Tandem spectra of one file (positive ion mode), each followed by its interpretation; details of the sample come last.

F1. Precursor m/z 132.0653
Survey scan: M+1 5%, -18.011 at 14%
56.0501 <164>[C3H6N+] 60.0450 <84>[C2H6NO+] 74.0605 <999>[C3H8NO+] 86.0604 <388>[C4H8NO+] 86.0970 <100> 88.0399 <100>[C3H6NO2+] 90.0555 <31> 102.0552 <370>[C4H8NO2+] 104.0710 <124>[C4H10NO2+] 132.0654 <705>[C5H10NO3+ precursor]
ID: Composition C5H10NO3+; not identified further. RT 581 s. CE 35.

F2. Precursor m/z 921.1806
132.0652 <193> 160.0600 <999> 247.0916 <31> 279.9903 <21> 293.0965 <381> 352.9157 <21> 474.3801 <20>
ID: No annotation. RT 585 s. CE 35.

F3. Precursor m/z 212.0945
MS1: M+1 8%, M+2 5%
58.0660 <7>[C3H8N+] 72.0812 <22>[C4H10N+] 90.0916 <79>[C4H12NO+] 123.0110 <52>[C3H7O3S+] 168.0684 <36>[C5H14NO3S+] 212.0945 <999>[C7H18NO4S+ precursor]
ID: Composition C7H18NO4S+; not identified further. Likely class: Organic sulfonic acids and derivatives. RT 593 s. CE 35.

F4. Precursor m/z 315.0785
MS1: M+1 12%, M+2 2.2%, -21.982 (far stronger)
136.0372 <8> 138.0527 <23>[C5H9NNaO2+] 154.0112 <17>[C4H5NNaO4+] 156.0264 <16>[C4H7NNaO4+] 160.0600 <12> 182.0181 <8> 182.0420 <256>[C6H9NNaO4+] 211.0690 <8> 239.0628 <39>[C8H12N2NaO5+] 256.0655 <12> 257.0738 <146>[C8H14N2NaO6+] 271.0908 <6> 289.0879 <11> 315.0789 <999>[C10H16N2NaO8+ precursor]
ID: Level 2: EDTA | C10H16N2O8 | [M+Na]+ | O=C(O)CN(CCN(CC(=O)O)CC(=O)O)CC(=O)O. RT 596 s. CE 35.

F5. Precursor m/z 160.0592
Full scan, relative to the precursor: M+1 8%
56.0503 <35> 60.0425 <15> 60.0450 <90>[C2H6NO+] 74.0606 <156>[C3H8NO+] 86.0604 <319>[C4H8NO+] 88.0396 <267>[C3H6NO2+] 102.0550 <135>[C4H8NO2+] 104.0708 <40>[C4H10NO2+] 114.0550 <409>[C5H8NO2+] 132.0653 <999>[C5H10NO3+] 132.1071 <25> 160.0602 <235>[C6H10NO4+ precursor]
ID: Composition C6H10NO4+; not identified further. RT 597 s. CE 35.
Candidates, with the chance of each: N-(2-hydroxyethyl)iminodiacetic acid, O=C(O)CN(CCO)CC(=O)O as [M+H-H2O]+ 30%; 2-(2-oxomorpholin-4-yl)acetic acid, O=C(O)CN1CCOC(=O)C1 as [M+H]+ 16%; 4-(2-hydroxyethyl)morpholine-2,5-dione, O=C1CN(CCO)C(=O)CO1 as [M+H]+ 4%; O=C1CN(CCO)CC(=O)O1 as [M+H]+ (in silico) 3%; none of these 47%

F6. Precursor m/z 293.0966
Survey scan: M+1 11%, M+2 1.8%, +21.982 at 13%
74.0606 <27>[C3H8NO+] 86.0604 <48>[C4H8NO+] 88.0397 <74>[C3H6NO2+] 102.0553 <23>[C4H8NO2+] 104.0710 <20>[C4H10NO2+] 114.0550 <91>[C5H8NO2+] 132.0226 <15> 132.0654 <882>[C5H10NO3+] 160.0039 <13> 160.0601 <999>[C6H10NO4+ from *CCN(CC(=O)O)CC(=O)O] 247.0915 <15>[C9H15N2O6+]
ID: [M+H]+ of EDTA (C10H16N2O8); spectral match. O=C(O)CN(CCN(CC(=O)O)CC(=O)O)CC(=O)O. RT 603 s. CE 35.

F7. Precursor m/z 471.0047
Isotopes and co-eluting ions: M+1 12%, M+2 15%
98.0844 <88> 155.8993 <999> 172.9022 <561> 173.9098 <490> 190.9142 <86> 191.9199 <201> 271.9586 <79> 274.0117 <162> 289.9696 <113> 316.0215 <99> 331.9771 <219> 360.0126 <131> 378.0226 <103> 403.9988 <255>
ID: No annotation. RT 603 s. CE 35.

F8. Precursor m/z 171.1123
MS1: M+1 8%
72.0448 <108>[C3H6NO+] 83.0859 <46>[C6H11+] 89.0713 <203>[C3H9N2O+] 108.0807 <16>[C7H10N+] 114.0915 <50>[C6H12NO+] 125.1072 <324>[C7H13N2+] 126.0913 <71>[C7H12NO+] 134.1564 <12> 142.0856 <60>[C7H12NO2+] 153.1019 <25>[C8H13N2O+] 154.0856 <63>[C8H12NO2+] 171.1124 <999>[C8H15N2O2+ precursor]
ID: Composition C8H15N2O2+; not identified further. RT 607 s. CE 35.

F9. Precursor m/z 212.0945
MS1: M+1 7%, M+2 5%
72.0813 <20>[C4H10N+] 90.0917 <79>[C4H12NO+] 123.0109 <64>[C3H7O3S+] 168.0686 <38>[C5H14NO3S+] 212.0946 <999>[C7H18NO4S+ precursor]
ID: Composition C7H18NO4S+; not identified further. RT 616 s. CE 35.
Candidates for C7H17NO4S [M+H]+, with the chance of each: C[N+](C)(CCO)CCCS(=O)(=O)[O-] 30%; none of these 70%

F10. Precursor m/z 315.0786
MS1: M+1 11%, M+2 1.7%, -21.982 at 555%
72.0812 <7>[C4H10N+] 125.1047 <11> 138.0525 <14>[C5H9NNaO2+] 154.0111 <21>[C4H5NNaO4+] 156.0268 <14>[C4H7NNaO4+] 160.0605 <11> 182.0420 <212>[C6H9NNaO4+] 195.0744 <8> 212.0948 <22> 239.0637 <29>[C8H12N2NaO5+] 256.0670 <9> 257.0738 <162>[C8H14N2NaO6+] 260.2029 <7> 315.0789 <999>[C10H16N2NaO8+ precursor]
ID: [M+Na]+, C10H16N2O8, O=C(O)CN(CCN(CC(=O)O)CC(=O)O)CC(=O)O, EDTA [level 2]. RT 620 s. CE 35.

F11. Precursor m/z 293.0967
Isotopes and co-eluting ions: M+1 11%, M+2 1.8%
74.0606 <23>[C3H8NO+] 86.0604 <51>[C4H8NO+] 88.0396 <66>[C3H6NO2+] 102.0551 <20>[C4H8NO2+] 104.0707 <17>[C4H10NO2+] 114.0550 <97>[C5H8NO2+] 132.0259 <15> 132.0653 <893>[C5H10NO3+] 160.0075 <15> 160.0601 <999>[C6H10NO4+ from *CCN(CC(=O)O)CC(=O)O] 160.0827 <17> 247.0914 <17>[C9H15N2O6+]
ID: Putatively EDTA (C10H16N2O8, [M+H]+): O=C(O)CN(CCN(CC(=O)O)CC(=O)O)CC(=O)O. RT 626 s. CE 35.

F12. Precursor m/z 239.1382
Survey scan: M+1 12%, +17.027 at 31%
56.0503 <53>[C3H6N+] 136.1120 <39> 148.1113 <27> 164.1071 <72>[C10H14NO+] 165.1380 <130>[C10H17N2+] 166.1228 <72>[C10H16NO+] 170.0816 <29> 176.1066 <149>[C11H14NO+] 193.1332 <999>[C11H17N2O+] 194.1171 <50>[C11H16NO2+] 212.1274 <221>[C11H18NO3+] 221.1278 <109>[C12H17N2O2+] 233.1998 <26> 239.1382 <362>[C12H19N2O3+ precursor]
ID: Composition C12H19N2O3+; not identified further. RT 627 s. CE 35.
Candidates for C12H18N2O3 [M+H]+, with the chance of each: O=C(O)C1C2CNCC(C2)C2CCCC(=O)N21 4%; 2-amino-6-(2-formyl-5-methylpyrrol-1-yl)hexanoic acid, Cc1ccc(C=O)n1CCCCC(N)C(=O)O (in silico) 4%; O=C(O)C1CC2(CN1)CC1(CCCC1)NC2=O 3%; none of these 89%

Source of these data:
Species: Mus musculus
MS platform: Thermo Q Exactive Orbitrap
Material: maternal serum
Health: diabetic pregnancy (hyperglycemic)
Genotype: Akita diabetic dam
Treatment: 13C-glucose infusion of dam for 3 hours
Time: embryonic day 10
This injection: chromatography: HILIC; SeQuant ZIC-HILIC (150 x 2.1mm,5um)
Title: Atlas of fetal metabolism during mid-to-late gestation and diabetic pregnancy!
